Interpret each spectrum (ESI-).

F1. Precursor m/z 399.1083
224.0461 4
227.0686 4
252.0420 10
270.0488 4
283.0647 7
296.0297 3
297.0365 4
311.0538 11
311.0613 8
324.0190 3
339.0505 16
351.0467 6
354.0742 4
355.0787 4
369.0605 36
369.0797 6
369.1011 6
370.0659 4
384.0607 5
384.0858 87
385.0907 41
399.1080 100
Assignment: C21H19O8-; most likely C21H20O8 as [M-H]-. No structure assigned. Estimated probability 0.96. Collision energy 50.
Assigned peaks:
  m/z 252.0420 C15H8O4-•
  m/z 339.0505 C18H11O7- (loss of C3H8O)
  m/z 369.0605 C19H13O8- (loss of C2H6)
  m/z 384.0858 C20H16O8-•
  m/z 399.1080 C21H19O8- precursor
Possible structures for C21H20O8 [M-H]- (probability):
  COc1cc(C2c3cc4c(cc3OC(=O)C2C(C)=O)OCO4)cc(OC)c1OC, p=0.15
  Hormothamnione, COc1c(OC)c(O)c2c(=O)c(C)c(C=Cc3cc(O)cc(O)c3)oc2c1OC, p=0.04
  something else, p=0.81

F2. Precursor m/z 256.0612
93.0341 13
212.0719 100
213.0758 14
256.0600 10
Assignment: Composition C14H10NO4-; not identified further. Estimated probability 1.00. Collision energy 50.
Assigned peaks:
  m/z 93.0341 C6H5O-
  m/z 212.0719 C13H10NO2- (loss of CO2)
  m/z 256.0600 C14H10NO4- precursor

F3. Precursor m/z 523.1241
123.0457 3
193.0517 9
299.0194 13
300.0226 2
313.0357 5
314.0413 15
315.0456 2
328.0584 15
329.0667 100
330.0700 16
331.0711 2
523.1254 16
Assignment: C27H23O11-; most likely C27H24O11 as [M-H]-. No structure assigned. Estimated probability 0.91. Collision energy 50.
Assigned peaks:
  m/z 193.0517 C10H9O4-
  m/z 313.0357 C16H9O7-
  m/z 328.0584 C17H12O7-•
  m/z 329.0667 C17H13O7-
  m/z 523.1254 C27H23O11- precursor

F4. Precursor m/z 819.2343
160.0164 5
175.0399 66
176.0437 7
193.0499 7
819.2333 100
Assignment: Smiglaside C (Not validated), COc1cc(C=CC(=O)OCC2OC(CO)(OC3OC(COC(C)=O)C(OC(C)=O)C(O)C3OC(C)=O)C(OC(=O)C=Cc3ccc(O)c(OC)c3)C2O)ccc1O or a close isomer (C38H44O20, [M-H]-). Likely class: Carboxylic acids and derivatives. Estimated probability 0.97. Collision energy 50.
Assigned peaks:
  m/z 175.0399 C10H7O3-
  m/z 193.0499 C10H9O4-
  m/z 819.2333 C38H43O20- precursor
Possible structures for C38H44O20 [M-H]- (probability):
  COc1cc(C=CC(=O)OCC2OC(COC(C)=O)(OC3OC(COC(C)=O)C(O)C(O)C3O)C(OC(=O)C=Cc3ccc(O)c(OC)c3)C2OC(C)=O)ccc1O, p=0.21
  Smiglaside C (Not validated), COc1cc(C=CC(=O)OCC2OC(CO)(OC3OC(COC(C)=O)C(OC(C)=O)C(O)C3OC(C)=O)C(OC(=O)C=Cc3ccc(O)c(OC)c3)C2O)ccc1O, p=0.07
  COc1cc(C=CC(=O)OCC2OC(COC(C)=O)(OC3OC(COC(C)=O)C(O)C(O)C3OC(C)=O)C(OC(=O)C=Cc3ccc(O)c(OC)c3)C2O)ccc1O, p=0.05
  something else, p=0.67

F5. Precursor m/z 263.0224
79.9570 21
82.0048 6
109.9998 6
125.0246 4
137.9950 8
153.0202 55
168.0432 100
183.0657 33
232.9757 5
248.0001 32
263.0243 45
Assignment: C9H11O7S-; most likely C9H12O7S as [M-H]-. No structure assigned. Estimated probability 0.93. Collision energy 50.
Assigned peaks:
  m/z 125.0246 C6H5O3-
  m/z 153.0202 C7H5O4-
  m/z 168.0432 C8H8O4-•
  m/z 183.0657 C9H11O4- (loss of SO3)
  m/z 232.9757 C7H5O7S- (loss of C2H6)
  m/z 248.0001 C8H8O7S-•
  m/z 263.0243 C9H11O7S- precursor
Possible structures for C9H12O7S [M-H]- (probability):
  (3,4,5-trimethoxyphenyl) hydrogen sulfate, COc1cc(OS(=O)(=O)O)cc(OC)c1OC (in silico), p=0.11
  something else, p=0.89

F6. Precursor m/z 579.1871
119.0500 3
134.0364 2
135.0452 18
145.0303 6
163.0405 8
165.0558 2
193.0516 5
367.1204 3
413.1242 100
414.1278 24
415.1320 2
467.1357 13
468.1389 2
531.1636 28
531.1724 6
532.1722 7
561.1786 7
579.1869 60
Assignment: Composition C31H31O11-; not identified further. This ion alone may not settle the call. Estimated probability 0.93. Collision energy 50.
Assigned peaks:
  m/z 135.0452 C8H7O2-
  m/z 145.0303 C9H5O2-
  m/z 163.0405 C9H7O3-
  m/z 193.0516 C10H9O4-
  m/z 413.1242 C22H21O8-
  m/z 467.1357 C25H23O9-
  m/z 579.1869 C31H31O11- precursor

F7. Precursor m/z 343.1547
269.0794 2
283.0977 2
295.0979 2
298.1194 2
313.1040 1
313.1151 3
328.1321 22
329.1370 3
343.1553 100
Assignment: C20H23O5-; most likely C20H24O5 as [M-H]-. No structure assigned. Estimated probability 0.96. Collision energy 50.
Assigned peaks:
  m/z 283.0977 C17H15O4- (loss of C3H8O)
  m/z 295.0979 C18H15O4- (loss of C2H8O)
  m/z 328.1321 C19H20O5-•
  m/z 343.1553 C20H23O5- precursor
Possible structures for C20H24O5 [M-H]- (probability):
  3,4-Divanillyltetrahydrofuran, COc1cc(CC2COCC2Cc2ccc(O)c(OC)c2)ccc1O, p=0.20
  3',4,4'-trihydroxy-5,5'-dimethoxy-2,7'-cyclolignan, COc1cc2c(cc1O)C(c1cc(O)c(O)c(OC)c1)C(C)C(C)C2, p=0.05
  something else, p=0.75

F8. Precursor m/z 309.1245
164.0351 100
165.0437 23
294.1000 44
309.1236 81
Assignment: C18H17N2O3-; most likely C18H18N2O3 as [M-H]-. No structure assigned. Estimated probability 0.92. Collision energy 50.
Assigned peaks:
  m/z 164.0351 C8H6NO3-
  m/z 165.0437 C8H7NO3-•
  m/z 309.1236 C18H17N2O3- precursor

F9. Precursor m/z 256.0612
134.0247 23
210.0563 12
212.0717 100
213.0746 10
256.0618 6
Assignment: Composition C14H10NO4-; not identified further. Estimated probability 1.00. Collision energy 50.
Assigned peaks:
  m/z 134.0247 C7H4NO2-
  m/z 210.0563 C13H8NO2- (loss of CH2O2)
  m/z 212.0717 C13H10NO2- (loss of CO2)
  m/z 256.0618 C14H10NO4- precursor

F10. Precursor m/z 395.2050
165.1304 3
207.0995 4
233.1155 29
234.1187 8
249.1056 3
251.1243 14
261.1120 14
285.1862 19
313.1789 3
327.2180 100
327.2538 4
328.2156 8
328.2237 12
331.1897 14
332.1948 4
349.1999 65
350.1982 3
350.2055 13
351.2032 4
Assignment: Composition C19H32NaO7-; not identified further. This ion alone may not settle the call. Estimated probability 0.94. Collision energy 50.
Assigned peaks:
  m/z 233.1155 C12H18NaO3-
  m/z 327.2180 C18H31O5- (loss of CHNaO2)
  m/z 331.1897 C18H28NaO4- (loss of CH2O2 + H2O)
  m/z 349.1999 C18H30NaO5- (loss of CH2O2)

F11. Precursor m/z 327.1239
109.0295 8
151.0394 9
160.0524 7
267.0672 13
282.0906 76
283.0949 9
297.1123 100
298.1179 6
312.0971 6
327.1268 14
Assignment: C19H19O5-; most likely C19H20O5 as [M-H]-. No structure assigned. Estimated probability 1.00. Collision energy 50.
Assigned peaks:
  m/z 109.0295 C6H5O2-
  m/z 151.0394 C8H7O3-
  m/z 267.0672 C16H11O4- (loss of C3H8O)
  m/z 282.0906 C17H14O4-•
  m/z 297.1123 C18H17O4- (loss of CH2O)
  m/z 327.1268 C19H19O5- precursor
Possible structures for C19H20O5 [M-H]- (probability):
  COc1cc(C2Oc3ccc(C=CCO)cc3C2CO)ccc1O, p=0.15
  something else, p=0.85

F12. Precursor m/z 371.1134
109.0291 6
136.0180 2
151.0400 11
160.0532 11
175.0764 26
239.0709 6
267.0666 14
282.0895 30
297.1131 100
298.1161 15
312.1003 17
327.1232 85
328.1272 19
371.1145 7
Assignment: Composition C20H19O7-; not identified further. Estimated probability 1.00. Collision energy 50.
Assigned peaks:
  m/z 109.0291 C6H5O2-
  m/z 151.0400 C8H7O3-
  m/z 160.0532 C10H8O2-•
  m/z 175.0764 C11H11O2-
  m/z 239.0709 C15H11O3-
  m/z 267.0666 C16H11O4-
  m/z 282.0895 C17H14O4-•
  m/z 297.1131 C18H17O4- (loss of C2H2O3)
  m/z 312.1003 C18H16O5-•
  m/z 327.1232 C19H19O5- (loss of CO2)
  m/z 371.1145 C20H19O7- precursor

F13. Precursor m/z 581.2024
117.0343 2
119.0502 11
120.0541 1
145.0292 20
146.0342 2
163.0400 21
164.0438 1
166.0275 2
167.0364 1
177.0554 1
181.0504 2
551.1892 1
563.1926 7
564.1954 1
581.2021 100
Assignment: C31H33O11-; most likely C31H34O11 as [M-H]-. No structure assigned. Estimated probability 0.98. Collision energy 50.
Assigned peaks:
  m/z 117.0343 C8H5O-
  m/z 119.0502 C8H7O-
  m/z 145.0292 C9H5O2-
  m/z 163.0400 C9H7O3-
  m/z 181.0504 C9H9O4-
  m/z 563.1926 C31H31O10- (loss of H2O)
  m/z 581.2021 C31H33O11- precursor

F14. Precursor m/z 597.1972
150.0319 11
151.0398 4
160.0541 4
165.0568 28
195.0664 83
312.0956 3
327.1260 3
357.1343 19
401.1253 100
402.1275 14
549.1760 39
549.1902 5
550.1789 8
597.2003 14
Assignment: Composition C31H33O12-; not identified further. Estimated probability 0.97. Collision energy 50.
Assigned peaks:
  m/z 150.0319 C8H6O3-•
  m/z 195.0664 C10H11O4-
  m/z 357.1343 C20H21O6-
  m/z 401.1253 C21H21O8-
  m/z 549.1760 C30H29O10- (loss of CH4O2)
  m/z 597.2003 C31H33O12- precursor

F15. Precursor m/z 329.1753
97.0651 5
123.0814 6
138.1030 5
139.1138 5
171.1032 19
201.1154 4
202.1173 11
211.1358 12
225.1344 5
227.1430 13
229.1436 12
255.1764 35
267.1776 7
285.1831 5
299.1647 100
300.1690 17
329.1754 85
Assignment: C20H25O4-; most likely C20H26O4 as [M-H]-. No structure assigned. Estimated probability 0.92. Collision energy 50.
Assigned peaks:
  m/z 97.0651 C6H9O-
  m/z 123.0814 C8H11O-
  m/z 139.1138 C9H15O-
  m/z 171.1032 C9H15O3-
  m/z 255.1764 C18H23O- (loss of C2H2O3)
  m/z 299.1647 C19H23O3- (loss of CH2O)
  m/z 329.1754 C20H25O4- precursor

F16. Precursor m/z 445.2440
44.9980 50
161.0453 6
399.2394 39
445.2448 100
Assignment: Composition C22H37O9-; not identified further. Estimated probability 0.95. Collision energy 50.
Assigned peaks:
  m/z 44.9980 CHO2-
  m/z 161.0453 C6H9O5-
  m/z 399.2394 C21H35O7- (loss of CH2O2)
  m/z 445.2448 C22H37O9- precursor

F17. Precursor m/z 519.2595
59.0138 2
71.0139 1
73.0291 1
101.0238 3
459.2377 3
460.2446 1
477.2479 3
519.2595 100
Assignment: Composition C28H39O9-; not identified further. Estimated probability 0.98. Collision energy 50.
Assigned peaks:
  m/z 59.0138 C2H3O2-
  m/z 71.0139 C3H3O2-
  m/z 73.0291 C3H5O2-
  m/z 101.0238 C4H5O3-
  m/z 459.2377 C26H35O7- (loss of C2H4O2)
  m/z 519.2595 C28H39O9- precursor

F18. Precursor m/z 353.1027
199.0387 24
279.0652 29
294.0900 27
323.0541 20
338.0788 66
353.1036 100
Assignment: Composition C20H17O6-; not identified further. Estimated probability 1.00. Collision energy 50.
Assigned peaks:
  m/z 294.0900 C18H14O4-•
  m/z 338.0788 C19H14O6-•
  m/z 353.1036 C20H17O6- precursor

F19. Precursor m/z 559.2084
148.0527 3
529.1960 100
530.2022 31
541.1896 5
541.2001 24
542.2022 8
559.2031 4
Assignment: Not annotated. Collision energy 50.

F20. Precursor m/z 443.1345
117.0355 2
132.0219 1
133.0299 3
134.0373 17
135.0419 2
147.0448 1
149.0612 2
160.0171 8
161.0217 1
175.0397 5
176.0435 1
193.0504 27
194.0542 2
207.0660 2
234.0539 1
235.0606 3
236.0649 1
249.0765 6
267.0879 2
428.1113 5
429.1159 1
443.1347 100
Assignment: C23H24O9, [M-H]-: Diferuloyl glycerol or an isomer (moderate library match). c1c(C=CC(=O)OCC(O)COC(=O)C=Cc2ccc(O)c(OC)c2)ccc(O)c1OC. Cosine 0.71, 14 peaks. Collision energy 50.
Assigned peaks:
  m/z 117.0355 C8H5O-
  m/z 134.0373 C8H6O2-•
  m/z 147.0448 C9H7O2-
  m/z 149.0612 C9H9O2-
  m/z 175.0397 C10H7O3-
  m/z 193.0504 C10H9O4-
  m/z 207.0660 C11H11O4-
  m/z 249.0765 C13H13O5-
  m/z 443.1347 C23H23O9- precursor

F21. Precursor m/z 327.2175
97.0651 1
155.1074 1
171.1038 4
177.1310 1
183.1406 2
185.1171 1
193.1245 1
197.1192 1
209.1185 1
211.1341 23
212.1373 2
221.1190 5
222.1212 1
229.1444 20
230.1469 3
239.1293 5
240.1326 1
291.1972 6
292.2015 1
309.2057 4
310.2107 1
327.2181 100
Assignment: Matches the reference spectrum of FA 18:2;O3: C18H32O5, ion [M-H]-. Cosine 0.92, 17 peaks. Collision energy 50.
Assigned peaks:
  m/z 97.0651 C6H9O-
  m/z 155.1074 C9H15O2-
  m/z 197.1192 C11H17O3-
  m/z 209.1185 C12H17O3-
  m/z 211.1341 C12H19O3-
  m/z 229.1444 C12H21O4- (loss of C6H10O)
  m/z 239.1293 C13H19O4- (loss of C5H12O)
  m/z 291.1972 C18H27O3- (loss of 2 H2O)
  m/z 327.2181 C18H31O5- precursor

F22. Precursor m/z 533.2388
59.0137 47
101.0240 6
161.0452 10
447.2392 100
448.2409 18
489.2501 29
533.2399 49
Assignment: Composition C28H37O10-; not identified further. Estimated probability 0.96. Collision energy 50.
Assigned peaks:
  m/z 59.0137 C2H3O2-
  m/z 101.0240 C4H5O3-
  m/z 161.0452 C6H9O5-
  m/z 447.2392 C25H35O7- (loss of C3H2O3)
  m/z 489.2501 C27H37O8- (loss of CO2)
  m/z 533.2399 C28H37O10- precursor

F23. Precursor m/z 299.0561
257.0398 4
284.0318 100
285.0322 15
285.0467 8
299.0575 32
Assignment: C16H11O6-; most likely C16H12O6 as [M-H]-. No structure assigned. Estimated probability 0.99. Collision energy 50.
Assigned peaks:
  m/z 284.0318 C15H8O6-•
  m/z 299.0575 C16H11O6- precursor
Possible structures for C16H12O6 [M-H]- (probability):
  Diosmetin, COc1ccc(-c2cc(=O)c3c(O)cc(O)cc3o2)cc1O, p=0.15
  something else, p=0.85

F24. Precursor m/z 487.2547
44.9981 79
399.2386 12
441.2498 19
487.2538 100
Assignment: Composition C24H39O10-; not identified further. Estimated probability 0.97. Collision energy 50.
Assigned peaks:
  m/z 44.9981 CHO2-
  m/z 399.2386 C21H35O7- (loss of C3H4O3)
  m/z 441.2498 C23H37O8- (loss of CH2O2)
  m/z 487.2538 C24H39O10- precursor

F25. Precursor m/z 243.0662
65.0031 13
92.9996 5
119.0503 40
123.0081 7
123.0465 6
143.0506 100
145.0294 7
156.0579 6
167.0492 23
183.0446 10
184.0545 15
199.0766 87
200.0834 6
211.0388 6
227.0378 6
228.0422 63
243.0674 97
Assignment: Neutral formula C14H12O4 ([M-H]-); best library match 6-[2-(4-Hydroxyphenyl)ethenyl]-4-methoxypyran-2-one, SMILES COc1cc(C=Cc2ccc(O)cc2)oc(=O)c1. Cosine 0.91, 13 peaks. Collision energy 50.
Assigned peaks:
  m/z 119.0503 C8H7O-
  m/z 143.0506 C10H7O-
  m/z 145.0294 C9H5O2- (loss of C5H6O2)
  m/z 183.0446 C12H7O2- (loss of C2H4O2)
  m/z 199.0766 C13H11O2- (loss of CO2)
  m/z 228.0422 C13H8O4-•
  m/z 243.0674 C14H11O4- precursor
